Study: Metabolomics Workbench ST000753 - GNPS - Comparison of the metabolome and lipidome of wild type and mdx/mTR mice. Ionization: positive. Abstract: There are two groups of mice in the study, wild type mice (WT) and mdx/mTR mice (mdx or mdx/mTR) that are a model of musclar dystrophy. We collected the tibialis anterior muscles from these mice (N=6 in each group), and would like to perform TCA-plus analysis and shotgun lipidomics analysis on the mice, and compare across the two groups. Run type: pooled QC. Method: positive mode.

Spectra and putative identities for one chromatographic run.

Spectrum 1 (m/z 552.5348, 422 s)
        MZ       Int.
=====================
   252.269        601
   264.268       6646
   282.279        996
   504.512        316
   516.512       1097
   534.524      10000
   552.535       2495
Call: Head-group and chain ions give ceramide: Cer 18:1;O2/17:0, C35H69NO3, [M+H]+.
Assigned peaks: 552.535: C35H70NO3+ (precursor); 534.524: C35H68NO2+ loss of H2O; 516.512: C35H66NO+ loss of 2 H2O; 282.279: C18H36NO+; 264.268: C18H34N+; 252.269: C17H34N+

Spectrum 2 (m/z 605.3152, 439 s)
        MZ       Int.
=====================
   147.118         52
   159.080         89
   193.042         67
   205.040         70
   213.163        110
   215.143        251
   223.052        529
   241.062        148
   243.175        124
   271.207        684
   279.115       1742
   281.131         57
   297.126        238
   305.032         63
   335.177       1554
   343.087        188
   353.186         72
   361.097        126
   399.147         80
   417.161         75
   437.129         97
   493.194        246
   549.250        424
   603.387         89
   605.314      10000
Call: C33H50O6P2, [M+H]+: Bis (2,4-di-tert-butylphenyl) pentaerythritol diphosphite or an isomer (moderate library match). CC(C)(C)c1ccc(OP2OCC3(CO2)COP(Oc2ccc(C(C)(C)C)cc2C(C)(C)C)OC3)c(C(C)(C)C)c1.
Assigned peaks: 605.314: C33H51O6P2+ (precursor); 335.177: C19H28O3P+; 271.207: C19H27O+; 243.175: C17H23O+; 223.052: C11H12O3P+; 215.143: C15H19O+; 213.163: C16H21+; 159.080: C11H11O+

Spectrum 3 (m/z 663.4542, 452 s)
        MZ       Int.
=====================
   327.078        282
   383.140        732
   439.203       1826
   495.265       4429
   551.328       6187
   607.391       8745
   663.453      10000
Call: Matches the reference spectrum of Tris(2,4-di-tert-butylphenyl)phosphate. Formula C42H63O4P, ion [M+H]+, structure CC(C)(C)c1cc(C(C)(C)C)ccc1OP(=O)(Oc1ccc(C(C)(C)C)cc1C(C)(C)C)Oc1ccc(C(C)(C)C)cc1C(C)(C)C.
Assigned peaks: 663.453: C42H64O4P+ (precursor); 607.391: C38H56O4P+ loss of C4H8; 551.328: C34H48O4P+; 495.265: C30H40O4P+; 439.203: C26H32O4P+; 383.140: C22H24O4P+

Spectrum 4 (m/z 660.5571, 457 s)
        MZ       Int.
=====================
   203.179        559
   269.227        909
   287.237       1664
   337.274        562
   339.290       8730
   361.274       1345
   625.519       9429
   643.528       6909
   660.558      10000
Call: [M+NH4]+ of DG 18:1_20:4, C41H70O5 (rule-based lipid annotation).
Assigned peaks: 660.558: C41H74NO5+ (precursor); 643.528: C41H71O5+ loss of NH3; 625.519: C41H69O4+ loss of H2O + NH3; 361.274: C23H37O3+; 339.290: C21H39O3+; 337.274: C21H37O3+; 287.237: C20H31O+; 269.227: C20H29+; 203.179: C15H23+

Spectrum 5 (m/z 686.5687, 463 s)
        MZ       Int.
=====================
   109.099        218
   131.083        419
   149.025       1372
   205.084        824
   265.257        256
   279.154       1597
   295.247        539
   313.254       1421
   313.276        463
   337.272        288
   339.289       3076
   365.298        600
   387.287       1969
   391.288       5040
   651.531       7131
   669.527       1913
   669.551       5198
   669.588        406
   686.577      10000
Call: diacylglycerol; DG 18:1_22:5; C43H72O5; [M+NH4]+.
Assigned peaks: 686.577: C43H76NO5+ (precursor); 651.531: C43H71O4+ loss of H2O + NH3; 387.287: C25H39O3+; 339.289: C21H39O3+; 337.272: C21H37O3+; 313.254: C22H33O+

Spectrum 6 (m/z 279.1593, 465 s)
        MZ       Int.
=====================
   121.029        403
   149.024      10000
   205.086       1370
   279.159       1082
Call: Likely formula C16H22O4 ([M+H]+, ion C16H23O4+). (p = 0.90).
Assigned peaks: 279.159: C16H23O4+ (precursor); 205.086: C12H13O3+ loss of C4H10O; 149.024: C8H5O3+; 121.029: C7H5O2+
Structure candidates for C16H22O4 [M+H]+, most likely first: Dibutyl phthalate, CCCCOC(=O)c1ccccc1C(=O)OCCCC, p=38%; Diisobutyl phthalate, CC(C)COC(=O)c1ccccc1C(=O)OCC(C)C, p=7%; Octyl hydrogen phthalate, CCCCCCCCOC(=O)c1ccccc1C(=O)O, p=6%; Butyl isobutyl phthalate, CCCCOC(=O)c1ccccc1C(=O)OCC(C)C, p=4%; 1-O-ethyl 2-O-(2-ethylbutyl) benzene-1,2-dicarboxylate, CCOC(=O)c1ccccc1C(=O)OCC(CC)CC (in silico), p=3%; none of these, p=42%

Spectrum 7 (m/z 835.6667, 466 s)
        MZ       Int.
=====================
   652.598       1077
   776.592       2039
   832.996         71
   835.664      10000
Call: Lipid SM 42:2;O2 (C47H93N2O6P, [M+Na]+); chains and positions are not fixed. (p = 0.99).
Assigned peaks: 835.664: C47H93N2NaO6P+ (precursor); 776.592: C44H84NNaO6P+ loss of C3H9N

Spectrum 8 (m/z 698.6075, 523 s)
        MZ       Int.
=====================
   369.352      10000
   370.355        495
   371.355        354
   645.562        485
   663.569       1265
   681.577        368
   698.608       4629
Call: Likely formula C45H76O4 ([M+NH4]+, ion C45H80NO4+). (p = 0.97).
Assigned peaks: 698.608: C45H80NO4+ (precursor); 663.569: C45H75O3+ loss of H2O + NH3; 645.562: C45H73O2+ loss of 2 H2O + NH3; 369.352: C27H45+

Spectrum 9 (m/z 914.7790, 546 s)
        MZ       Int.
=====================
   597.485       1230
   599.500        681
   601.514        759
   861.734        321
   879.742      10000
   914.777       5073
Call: Likely formula C57H100O7 ([M+NH4]+, ion C57H104NO7+). Class: Glycerolipids. (p = 0.98).
Assigned peaks: 914.777: C57H104NO7+ (precursor); 879.742: C57H99O6+ loss of H2O + NH3; 599.500: C39H67O4+; 597.485: C39H65O4+

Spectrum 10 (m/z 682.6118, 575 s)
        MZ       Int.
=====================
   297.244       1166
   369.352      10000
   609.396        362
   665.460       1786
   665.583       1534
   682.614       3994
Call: Lipid CE 18:2;O (C45H76O3, [M+NH4]+); chains and positions are not fixed. (p = 0.97).
Assigned peaks: 682.614: C45H80NO3+ (precursor); 665.583: C45H77O3+ loss of NH3; 369.352: C27H45+; 297.244: C18H33O3+

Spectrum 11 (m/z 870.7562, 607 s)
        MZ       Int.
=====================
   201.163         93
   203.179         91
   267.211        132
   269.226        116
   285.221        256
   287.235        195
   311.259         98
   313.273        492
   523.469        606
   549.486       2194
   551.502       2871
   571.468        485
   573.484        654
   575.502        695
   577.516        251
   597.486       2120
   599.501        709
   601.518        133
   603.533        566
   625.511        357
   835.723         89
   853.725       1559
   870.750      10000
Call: Level 3: TG 52:5 | C55H96O6 | [M+NH4]+.
Assigned peaks: 870.750: C55H100NO6+ (precursor); 853.725: C55H97O6+ loss of NH3; 603.533: C39H71O4+; 601.518: C39H69O4+; 599.501: C39H67O4+; 597.486: C39H65O4+; 577.516: C37H69O4+; 575.502: C37H67O4+; 551.502: C35H67O4+; 549.486: C35H65O4+; 523.469: C33H63O4+; 313.273: C19H37O3+; 287.235: C20H31O+; 285.221: C20H29O+; 269.226: C20H29+; 267.211: C20H27+

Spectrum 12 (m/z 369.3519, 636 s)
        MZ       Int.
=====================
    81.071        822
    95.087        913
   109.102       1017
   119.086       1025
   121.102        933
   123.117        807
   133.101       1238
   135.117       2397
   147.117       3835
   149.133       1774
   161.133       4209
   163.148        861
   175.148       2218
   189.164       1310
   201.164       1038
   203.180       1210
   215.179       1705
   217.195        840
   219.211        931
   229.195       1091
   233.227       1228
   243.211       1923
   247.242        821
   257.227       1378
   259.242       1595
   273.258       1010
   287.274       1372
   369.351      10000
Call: Ion formula C27H45+; adduct and structure open. (p = 1.00).
Assigned peaks: 369.351: C27H45+ (precursor); 287.274: C21H35+ loss of C6H10; 273.258: C20H33+ loss of C7H12; 259.242: C19H31+; 257.227: C19H29+; 247.242: C18H31+; 243.211: C18H27+; 233.227: C17H29+; 229.195: C17H25+; 219.211: C16H27+; 217.195: C16H25+; 215.179: C16H23+; 203.180: C15H23+; 201.164: C15H21+; 189.164: C14H21+; 175.148: C13H19+; 163.148: C12H19+; 161.133: C12H17+; 149.133: C11H17+; 147.117: C11H15+; 135.117: C10H15+; 133.101: C10H13+; 123.117: C9H15+; 121.102: C9H13+; 119.086: C9H11+; 109.102: C8H13+
